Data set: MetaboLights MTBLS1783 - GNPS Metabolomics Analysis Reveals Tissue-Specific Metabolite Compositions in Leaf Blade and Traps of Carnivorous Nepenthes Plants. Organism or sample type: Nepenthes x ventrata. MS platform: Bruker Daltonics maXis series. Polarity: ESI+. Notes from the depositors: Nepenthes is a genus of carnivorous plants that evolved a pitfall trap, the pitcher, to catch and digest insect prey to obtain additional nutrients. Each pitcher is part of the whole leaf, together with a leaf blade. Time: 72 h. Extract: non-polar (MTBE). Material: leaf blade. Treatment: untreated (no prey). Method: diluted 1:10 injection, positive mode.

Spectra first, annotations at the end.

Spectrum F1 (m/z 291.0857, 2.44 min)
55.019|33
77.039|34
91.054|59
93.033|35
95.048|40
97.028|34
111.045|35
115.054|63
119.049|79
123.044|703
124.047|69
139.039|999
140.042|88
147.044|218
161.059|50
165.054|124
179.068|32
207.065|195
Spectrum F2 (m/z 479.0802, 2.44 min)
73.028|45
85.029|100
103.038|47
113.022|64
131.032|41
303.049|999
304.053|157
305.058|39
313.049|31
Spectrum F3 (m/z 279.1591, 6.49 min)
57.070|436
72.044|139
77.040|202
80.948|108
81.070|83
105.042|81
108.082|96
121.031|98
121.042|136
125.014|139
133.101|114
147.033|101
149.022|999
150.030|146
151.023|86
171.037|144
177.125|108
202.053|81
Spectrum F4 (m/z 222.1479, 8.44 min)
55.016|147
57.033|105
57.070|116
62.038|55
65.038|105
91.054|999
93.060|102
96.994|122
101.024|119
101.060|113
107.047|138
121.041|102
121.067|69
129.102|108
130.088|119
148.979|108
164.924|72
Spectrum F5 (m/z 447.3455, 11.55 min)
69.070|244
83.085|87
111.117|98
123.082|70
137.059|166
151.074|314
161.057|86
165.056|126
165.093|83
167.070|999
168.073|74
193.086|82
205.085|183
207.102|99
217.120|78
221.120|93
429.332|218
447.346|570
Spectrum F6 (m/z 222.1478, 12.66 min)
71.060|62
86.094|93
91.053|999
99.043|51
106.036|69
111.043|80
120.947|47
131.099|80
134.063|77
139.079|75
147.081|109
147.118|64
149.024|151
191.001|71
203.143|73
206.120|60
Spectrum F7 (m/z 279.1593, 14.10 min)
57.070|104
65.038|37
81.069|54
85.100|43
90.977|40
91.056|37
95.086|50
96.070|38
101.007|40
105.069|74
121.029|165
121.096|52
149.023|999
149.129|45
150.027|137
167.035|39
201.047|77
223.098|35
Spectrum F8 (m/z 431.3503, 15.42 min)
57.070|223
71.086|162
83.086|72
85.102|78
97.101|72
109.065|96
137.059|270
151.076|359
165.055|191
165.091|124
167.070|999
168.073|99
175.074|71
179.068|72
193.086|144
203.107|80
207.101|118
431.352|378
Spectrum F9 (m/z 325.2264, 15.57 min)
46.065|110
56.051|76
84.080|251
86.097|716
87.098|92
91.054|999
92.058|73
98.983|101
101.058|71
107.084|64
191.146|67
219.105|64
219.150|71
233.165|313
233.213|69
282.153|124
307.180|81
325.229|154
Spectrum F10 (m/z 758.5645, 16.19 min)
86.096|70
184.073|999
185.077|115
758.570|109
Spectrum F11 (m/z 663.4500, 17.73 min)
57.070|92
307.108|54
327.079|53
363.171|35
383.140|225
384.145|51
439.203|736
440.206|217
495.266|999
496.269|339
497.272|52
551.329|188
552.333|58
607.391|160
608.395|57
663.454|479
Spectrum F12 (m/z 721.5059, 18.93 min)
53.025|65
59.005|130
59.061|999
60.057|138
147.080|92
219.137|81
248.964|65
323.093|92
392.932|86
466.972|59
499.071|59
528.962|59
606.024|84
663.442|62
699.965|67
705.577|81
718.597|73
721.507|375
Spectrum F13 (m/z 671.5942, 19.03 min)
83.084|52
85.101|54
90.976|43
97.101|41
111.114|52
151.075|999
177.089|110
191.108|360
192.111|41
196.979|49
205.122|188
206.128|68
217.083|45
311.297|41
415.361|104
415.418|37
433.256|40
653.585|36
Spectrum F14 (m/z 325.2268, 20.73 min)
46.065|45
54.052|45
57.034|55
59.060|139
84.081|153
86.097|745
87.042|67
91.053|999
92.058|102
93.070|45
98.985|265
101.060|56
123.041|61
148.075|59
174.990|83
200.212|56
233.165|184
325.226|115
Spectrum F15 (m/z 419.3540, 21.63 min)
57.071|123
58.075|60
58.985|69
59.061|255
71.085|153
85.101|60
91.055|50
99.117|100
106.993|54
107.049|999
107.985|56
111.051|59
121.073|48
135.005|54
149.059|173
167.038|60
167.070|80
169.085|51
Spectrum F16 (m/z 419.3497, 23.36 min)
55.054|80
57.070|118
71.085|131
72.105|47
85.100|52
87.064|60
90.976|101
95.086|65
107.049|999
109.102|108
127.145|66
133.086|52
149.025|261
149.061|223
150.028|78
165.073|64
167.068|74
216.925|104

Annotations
F1 (291.0857): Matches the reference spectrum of epicatechin. Formula C15H14O6, ion [M+H]+, structure Oc1cc(O)c2c(c1)OC(c1ccc(O)c(O)c1)C(O)C2. The isomer 3`,4,4`,5,7-Pentahydroxyflavan (Oc1cc(O)c2c(c1)OC(c1ccc(O)c(O)c1)CC2O) fits about as well.
Assigned peaks: 55.019: C3H3O+ | 91.054: C7H7+ | 93.033: C6H5O+ | 95.048: C6H7O+ | 97.028: C5H5O2+ | 111.045: C6H7O2+ | 115.054: C9H7+ | 119.049: C8H7O+ | 123.044: C7H7O2+ | 139.039: C7H7O3+ | 147.044: C9H7O2+ | 161.059: C10H9O2+ | 165.054: C9H9O3+ | 207.065: C11H11O4+
F2 (479.0802): C21H18O13, [M+H]+: Quercetin-3-O-glucuronide or an isomer (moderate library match). O=C(O)C1OC(Oc2c(-c3ccc(O)c(O)c3)oc3cc(O)cc(O)c3c2=O)C(O)C(O)C1O.
Assigned peaks: 73.028: C3H5O2+ | 85.029: C4H5O2+ | 103.038: C4H7O3+ | 113.022: C5H5O3+ | 303.049: C15H11O7+
F3 (279.1591): C16H23O4+; most likely C16H22O4 as [M+H]+. No structure assigned.
Assigned peaks: 57.070: C4H9+ | 77.040: C6H5+ | 81.070: C6H9+ | 133.101: C10H13+ | 149.022: C8H5O3+ | 150.030: C8H6O3+•
Ranked candidates for C16H22O4 [M+H]+: 0.26 Dibutyl phthalate, CCCCOC(=O)c1ccccc1C(=O)OCCCC | 0.12 O=C1CCC2(CC1)OOC1(O2)C2CC3CC(C2)CC1C3 | 0.07 Diisobutyl phthalate, CC(C)COC(=O)c1ccccc1C(=O)OCC(C)C | 0.55 other
F4 (222.1479): Ion formula C13H20NO2+; adduct and structure open.
Assigned peaks: 57.033: C3H5O+ | 57.070: C4H9+ | 65.038: C5H5+ | 91.054: C7H7+ | 101.060: C5H9O2+
F5 (447.3455): Ion formula C28H47O4+; adduct and structure open.
Assigned peaks: 69.070: C5H9+ | 83.085: C6H11+ | 111.117: C8H15+ | 137.059: C8H9O2+ | 151.074: C9H11O2+ | 167.070: C9H11O3+ | 193.086: C11H13O3+ | 205.085: C12H13O3+ | 207.102: C12H15O3+ | 429.332: C28H45O3+ | 447.346: C28H47O4+ precursor
F6 (222.1478): Ion formula C13H20NO2+; adduct and structure open.
Assigned peaks: 91.053: C7H7+ | 99.043: C5H7O2+ | 111.043: C6H7O2+ | 147.081: C10H11O+
F7 (279.1593): C16H23O4+; most likely C16H22O4 as [M+H]+. No structure assigned.
Assigned peaks: 57.070: C4H9+ | 81.069: C6H9+ | 85.100: C6H13+ | 95.086: C7H11+ | 105.069: C8H9+ | 121.029: C7H5O2+ | 149.023: C8H5O3+
Ranked candidates for C16H22O4 [M+H]+: 0.17 Diisobutyl phthalate, CC(C)COC(=O)c1ccccc1C(=O)OCC(C)C | 0.13 Dibutyl phthalate, CCCCOC(=O)c1ccccc1C(=O)OCCCC | 0.05 Octyl hydrogen phthalate, CCCCCCCCOC(=O)c1ccccc1C(=O)O | 0.65 other
F8 (431.3503): Ion formula C28H47O3+; adduct and structure open.
Assigned peaks: 57.070: C4H9+ | 71.086: C5H11+ | 83.086: C6H11+ | 85.102: C6H13+ | 97.101: C7H13+ | 109.065: C7H9O+ | 137.059: C8H9O2+ | 151.076: C9H11O2+ | 165.055: C9H9O3+ | 165.091: C10H13O2+ | 167.070: C9H11O3+ | 175.074: C11H11O2+ | 193.086: C11H13O3+ | 203.107: C13H15O2+ | 207.101: C12H15O3+ | 431.352: C28H47O3+ precursor
F9 (325.2264): Level 3: C21H29N2O | [M]+ | Denatonium or isomer | CC[N+](CC)(CC(=O)Nc1c(C)cccc1C)Cc1ccccc1.
Assigned peaks: 56.051: C3H6N+ | 84.080: C5H10N+ | 86.097: C5H12N+ | 91.054: C7H7+ | 233.165: C14H21N2O+ | 325.229: C21H29N2O+ precursor
F10 (758.5645): phosphatidylcholine; PC 34:2; C42H80NO8P; [M+H]+. Sum composition; the individual chains are not resolved.
Assigned peaks: 86.096: C5H12N+ | 184.073: C5H15NO4P+ | 758.570: C42H81NO8P+ precursor
F11 (663.4500): C42H63O4P, seen as [M+H]+. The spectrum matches Tris(2,4-di-tert-butylphenyl)phosphate, c1c(C(C)(C)C)ccc(OP(=O)(Oc2ccc(C(C)(C)C)cc2C(C)(C)C)Oc2ccc(C(C)(C)C)cc2C(C)(C)C)c1C(C)(C)C (MSI level 2).
Assigned peaks: 383.140: C22H24O4P+ | 439.203: C26H32O4P+ | 495.266: C30H40O4P+ | 551.329: C34H48O4P+ | 607.391: C38H56O4P+ | 663.454: C42H64O4P+ precursor
F12 (721.5059): No annotation.
F13 (671.5942): Unassigned.
F14 (325.2268): Formula C21H29N2O, ion [M]+. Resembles Denatonium (CC[N+](CC)(CC(=O)Nc1c(C)cccc1C)Cc1ccccc1) but not peak for peak; possibly an isomer.
Assigned peaks: 84.081: C5H10N+ | 86.097: C5H12N+ | 91.053: C7H7+ | 233.165: C14H21N2O+ | 325.226: C21H29N2O+ precursor
F15 (419.3540): C27H47O3+; most likely C27H46O3 as [M+H]+. No structure assigned.
Assigned peaks: 57.071: C4H9+ | 71.085: C5H11+ | 85.101: C6H13+ | 91.055: C7H7+ | 99.117: C7H15+ | 107.049: C7H7O+ | 149.059: C9H9O2+ | 167.070: C9H11O3+ | 169.085: C9H13O3+
Ranked candidates for C27H46O3 [M+H]+: 0.34 octadecyl 3-(4-hydroxyphenyl)propanoate, CCCCCCCCCCCCCCCCCCOC(=O)CCc1ccc(O)cc1 | 0.04 3-(4-octadecoxyphenyl)propanoic acid, CCCCCCCCCCCCCCCCCCOc1ccc(CCC(=O)O)cc1 | 0.62 other
F16 (419.3497): C27H47O3+; most likely C27H46O3 as [M+H]+. No structure assigned.
Assigned peaks: 55.054: C4H7+ | 57.070: C4H9+ | 71.085: C5H11+ | 85.100: C6H13+ | 95.086: C7H11+ | 107.049: C7H7O+ | 109.102: C8H13+ | 149.061: C9H9O2+
Ranked candidates for C27H46O3 [M+H]+: 0.34 octadecyl 3-(4-hydroxyphenyl)propanoate, CCCCCCCCCCCCCCCCCCOC(=O)CCc1ccc(O)cc1 | 0.04 3-(4-octadecoxyphenyl)propanoic acid, CCCCCCCCCCCCCCCCCCOc1ccc(CCC(=O)O)cc1 | 0.62 other
